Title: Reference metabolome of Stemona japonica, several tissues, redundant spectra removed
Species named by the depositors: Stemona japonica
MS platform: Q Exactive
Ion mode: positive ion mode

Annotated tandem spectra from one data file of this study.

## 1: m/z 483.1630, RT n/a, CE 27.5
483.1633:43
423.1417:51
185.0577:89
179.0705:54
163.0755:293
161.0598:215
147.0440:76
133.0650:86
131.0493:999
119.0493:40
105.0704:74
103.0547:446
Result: Fragments: 185.0577 C10H10NaO2+, 163.0755 C10H11O2+, 161.0598 C10H9O2+, 133.0650 C9H9O+, 131.0493 C9H7O+, 103.0547 C8H7+. Ion C24H28NaO9+, likely [M+Na]+ of C24H28O9; structure open. Class: Phenols. Estimated probability 0.97.
Structure candidates for C24H28O9 [M+Na]+, most likely first: COc1cc(C(O)C(COC(C)=O)Oc2ccc(C=CCOC(C)=O)cc2OC)ccc1O 0.50 | COc1cc(C(O)C(COC(C)=O)Oc2ccc(C=CCOC(C)=O)cc2)cc(OC)c1O 0.04 | other 0.46

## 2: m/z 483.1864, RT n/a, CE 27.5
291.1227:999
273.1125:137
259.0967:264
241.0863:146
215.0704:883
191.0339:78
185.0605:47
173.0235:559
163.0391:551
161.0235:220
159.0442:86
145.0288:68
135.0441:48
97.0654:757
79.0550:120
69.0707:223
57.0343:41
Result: Ion C23H31O11+, likely [M+H]+ of C23H30O11; structure open. Estimated probability 0.92.

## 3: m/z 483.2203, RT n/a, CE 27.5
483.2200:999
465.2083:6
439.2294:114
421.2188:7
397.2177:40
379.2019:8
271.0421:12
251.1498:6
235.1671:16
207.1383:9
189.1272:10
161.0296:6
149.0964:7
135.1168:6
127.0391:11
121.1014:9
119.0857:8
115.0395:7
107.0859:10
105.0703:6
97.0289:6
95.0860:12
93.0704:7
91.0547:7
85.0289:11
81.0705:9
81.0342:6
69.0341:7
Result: Ion C22H36NaO10+, likely [M+Na]+ of C22H36O10; structure open. Estimated probability 0.94.

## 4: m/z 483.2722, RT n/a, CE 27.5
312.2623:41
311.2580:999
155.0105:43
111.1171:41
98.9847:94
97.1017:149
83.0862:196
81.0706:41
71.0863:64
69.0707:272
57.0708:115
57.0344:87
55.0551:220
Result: Ion C22H44O9P+, likely [M+H]+ of C22H43O9P; structure open. Class: Glycerophospholipids. Estimated probability 0.94.

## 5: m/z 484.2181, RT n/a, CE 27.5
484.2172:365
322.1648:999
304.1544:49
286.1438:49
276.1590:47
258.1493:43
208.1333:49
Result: Ion C23H34NO10+, likely [M+H]+ of C23H33NO10; structure open. Estimated probability 0.91.

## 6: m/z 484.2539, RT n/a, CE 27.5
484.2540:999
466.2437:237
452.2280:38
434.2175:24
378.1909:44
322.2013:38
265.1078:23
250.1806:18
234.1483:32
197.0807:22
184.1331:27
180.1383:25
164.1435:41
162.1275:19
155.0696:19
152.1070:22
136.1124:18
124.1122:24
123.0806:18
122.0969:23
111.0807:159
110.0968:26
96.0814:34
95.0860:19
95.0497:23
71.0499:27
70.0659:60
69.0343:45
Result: Peaks explained: 466.2437 C24H36NO8+, 111.0807 C7H11O+. Ion formula C24H38NO9+; adduct and structure open. Estimated probability 0.94.

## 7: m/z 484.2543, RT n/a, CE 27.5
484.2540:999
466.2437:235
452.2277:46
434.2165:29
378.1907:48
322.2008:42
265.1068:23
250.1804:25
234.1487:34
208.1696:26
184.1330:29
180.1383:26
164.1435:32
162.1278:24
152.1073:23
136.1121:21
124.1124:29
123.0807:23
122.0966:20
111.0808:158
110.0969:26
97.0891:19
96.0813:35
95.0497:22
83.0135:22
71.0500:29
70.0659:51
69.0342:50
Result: Peaks explained: 466.2437 C24H36NO8+, 111.0808 C7H11O+, 70.0659 C4H8N+, 69.0342 C4H5O+. Ion formula C24H38NO9+; adduct and structure open. Estimated probability 0.94.

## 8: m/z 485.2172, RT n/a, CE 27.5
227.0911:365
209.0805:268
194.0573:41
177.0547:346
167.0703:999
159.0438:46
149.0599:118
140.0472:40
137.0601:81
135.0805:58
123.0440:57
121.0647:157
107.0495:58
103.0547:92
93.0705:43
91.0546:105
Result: Peaks explained: 227.0911 C11H15O5+, 209.0805 C11H13O4+, 177.0547 C10H9O3+, 167.0703 C9H11O3+. Tentative composition C27H33O8+. Estimated probability 0.63.

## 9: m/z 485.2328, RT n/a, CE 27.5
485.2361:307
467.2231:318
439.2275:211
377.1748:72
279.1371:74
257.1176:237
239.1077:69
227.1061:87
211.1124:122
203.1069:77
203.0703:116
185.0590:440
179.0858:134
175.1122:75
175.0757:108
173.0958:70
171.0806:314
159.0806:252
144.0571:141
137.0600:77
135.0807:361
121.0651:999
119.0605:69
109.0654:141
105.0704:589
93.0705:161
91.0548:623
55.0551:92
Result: Main product ions: 121.0651 C8H9O+, 91.0548 C7H7+. Tentative composition C31H33O5+. Estimated probability 0.58.

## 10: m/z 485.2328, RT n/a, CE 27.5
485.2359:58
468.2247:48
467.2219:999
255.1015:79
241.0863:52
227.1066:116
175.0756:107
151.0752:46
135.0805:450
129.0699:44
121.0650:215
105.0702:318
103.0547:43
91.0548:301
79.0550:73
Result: Tentative composition C31H33O5+. Estimated probability 0.60.

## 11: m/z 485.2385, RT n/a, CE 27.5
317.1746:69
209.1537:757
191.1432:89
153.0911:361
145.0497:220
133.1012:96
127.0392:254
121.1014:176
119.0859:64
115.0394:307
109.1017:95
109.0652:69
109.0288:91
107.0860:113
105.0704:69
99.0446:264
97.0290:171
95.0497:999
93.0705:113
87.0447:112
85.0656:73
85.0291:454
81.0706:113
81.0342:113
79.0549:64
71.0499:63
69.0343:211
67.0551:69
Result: Ion formula C24H37O10+; adduct and structure open. Estimated probability 0.90.

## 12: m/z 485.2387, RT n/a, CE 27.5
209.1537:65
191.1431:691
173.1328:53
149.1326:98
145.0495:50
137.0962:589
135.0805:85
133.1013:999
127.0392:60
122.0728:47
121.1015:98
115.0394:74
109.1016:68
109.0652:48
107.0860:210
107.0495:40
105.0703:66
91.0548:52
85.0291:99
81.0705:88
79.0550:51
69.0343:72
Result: Ion formula C24H37O10+; adduct and structure open. Estimated probability 0.99.

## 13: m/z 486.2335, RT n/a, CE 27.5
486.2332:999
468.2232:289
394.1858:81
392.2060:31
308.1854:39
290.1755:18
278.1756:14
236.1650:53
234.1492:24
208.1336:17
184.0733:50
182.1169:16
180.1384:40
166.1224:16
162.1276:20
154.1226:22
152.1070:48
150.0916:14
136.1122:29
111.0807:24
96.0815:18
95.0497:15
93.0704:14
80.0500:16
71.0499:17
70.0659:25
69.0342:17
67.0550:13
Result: Tentative composition C23H36NO10+. Class: Carboxylic acids and derivatives. Estimated probability 0.88.

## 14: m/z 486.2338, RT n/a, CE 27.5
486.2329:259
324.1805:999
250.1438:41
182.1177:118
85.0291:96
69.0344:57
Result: Fragments: 324.1805 C17H26NO5+, 182.1177 C10H16NO2+, 85.0291 C4H5O2+. Ion formula C23H36NO10+; adduct and structure open. Estimated probability 0.92.

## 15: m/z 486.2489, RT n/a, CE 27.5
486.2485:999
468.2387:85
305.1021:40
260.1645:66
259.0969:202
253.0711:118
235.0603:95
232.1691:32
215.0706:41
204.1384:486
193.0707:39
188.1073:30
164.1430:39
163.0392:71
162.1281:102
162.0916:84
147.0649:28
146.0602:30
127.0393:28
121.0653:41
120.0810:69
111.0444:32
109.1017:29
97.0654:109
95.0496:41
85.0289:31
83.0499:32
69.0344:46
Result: Peaks explained: 259.0969 C15H15O4+, 253.0711 C12H13O6+, 204.1384 C13H18NO+, 97.0654 C6H9O+. Ion formula C27H36NO7+; adduct and structure open. Estimated probability 0.95.

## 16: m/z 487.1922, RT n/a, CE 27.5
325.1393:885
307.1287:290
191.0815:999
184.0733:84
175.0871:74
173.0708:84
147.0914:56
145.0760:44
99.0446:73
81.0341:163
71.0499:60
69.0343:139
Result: Ion formula C21H31N2O11+; adduct and structure open. Estimated probability 0.94.

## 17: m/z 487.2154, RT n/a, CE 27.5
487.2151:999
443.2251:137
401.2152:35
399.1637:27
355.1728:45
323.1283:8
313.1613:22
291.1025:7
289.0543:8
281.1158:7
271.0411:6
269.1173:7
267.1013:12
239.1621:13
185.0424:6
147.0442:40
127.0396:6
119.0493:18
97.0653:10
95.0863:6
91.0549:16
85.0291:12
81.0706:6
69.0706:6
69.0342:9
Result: Ion C21H36NaO11+, likely [M+Na]+ of C21H36O11; structure open. Estimated probability 0.94.

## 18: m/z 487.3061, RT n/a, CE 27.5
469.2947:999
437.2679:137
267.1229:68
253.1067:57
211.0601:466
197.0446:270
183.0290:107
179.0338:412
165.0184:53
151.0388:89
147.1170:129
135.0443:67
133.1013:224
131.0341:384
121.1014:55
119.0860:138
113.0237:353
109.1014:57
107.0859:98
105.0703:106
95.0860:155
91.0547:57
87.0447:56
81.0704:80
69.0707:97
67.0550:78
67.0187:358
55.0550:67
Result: Peaks explained: 469.2947 C29H41O5+, 211.0601 C10H11O5+, 179.0338 C9H7O4+. Ion formula C29H43O6+; adduct and structure open. Estimated probability 1.00.

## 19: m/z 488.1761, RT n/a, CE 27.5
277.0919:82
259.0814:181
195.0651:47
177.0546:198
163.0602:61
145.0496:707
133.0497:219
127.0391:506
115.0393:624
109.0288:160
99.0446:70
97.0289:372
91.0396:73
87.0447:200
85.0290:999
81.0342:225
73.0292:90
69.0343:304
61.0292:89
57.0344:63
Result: Ion C21H30NO12+, likely [M+NH4]+ of C21H26O12; structure open. Estimated probability 0.99.

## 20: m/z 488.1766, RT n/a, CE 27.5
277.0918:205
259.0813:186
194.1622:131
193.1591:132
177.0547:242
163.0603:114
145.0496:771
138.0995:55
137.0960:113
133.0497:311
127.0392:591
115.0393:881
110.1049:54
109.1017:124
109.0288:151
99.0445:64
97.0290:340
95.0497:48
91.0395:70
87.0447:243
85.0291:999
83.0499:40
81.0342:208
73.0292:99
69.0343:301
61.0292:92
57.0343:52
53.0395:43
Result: Peaks explained: 115.0393 C5H7O3+, 85.0291 C4H5O2+. Ion C21H30NO12+, likely [M+NH4]+ of C21H26O12; structure open. Estimated probability 0.98.

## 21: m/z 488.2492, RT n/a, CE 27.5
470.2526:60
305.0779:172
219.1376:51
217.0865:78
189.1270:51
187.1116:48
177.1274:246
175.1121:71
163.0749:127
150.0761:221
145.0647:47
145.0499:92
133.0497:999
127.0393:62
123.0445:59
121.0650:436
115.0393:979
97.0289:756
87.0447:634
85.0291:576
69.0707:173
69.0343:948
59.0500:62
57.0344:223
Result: Assigned ions: 133.0497 C5H9O4+, 115.0393 C5H7O3+, 97.0289 C5H5O2+, 87.0447 C4H7O2+, 85.0291 C4H5O2+, 69.0343 C4H5O+. Ion formula C23H38NO10+; adduct and structure open. Estimated probability 0.99.

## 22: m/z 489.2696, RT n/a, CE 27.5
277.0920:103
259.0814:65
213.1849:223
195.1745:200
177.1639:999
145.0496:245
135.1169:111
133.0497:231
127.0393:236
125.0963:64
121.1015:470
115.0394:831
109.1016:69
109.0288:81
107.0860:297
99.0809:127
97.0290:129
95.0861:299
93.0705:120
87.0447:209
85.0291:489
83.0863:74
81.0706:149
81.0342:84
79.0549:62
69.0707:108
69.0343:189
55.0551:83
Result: Assigned ions: 177.1639 C13H21+, 115.0394 C5H7O3+. Ion formula C24H41O10+; adduct and structure open. Estimated probability 1.00.
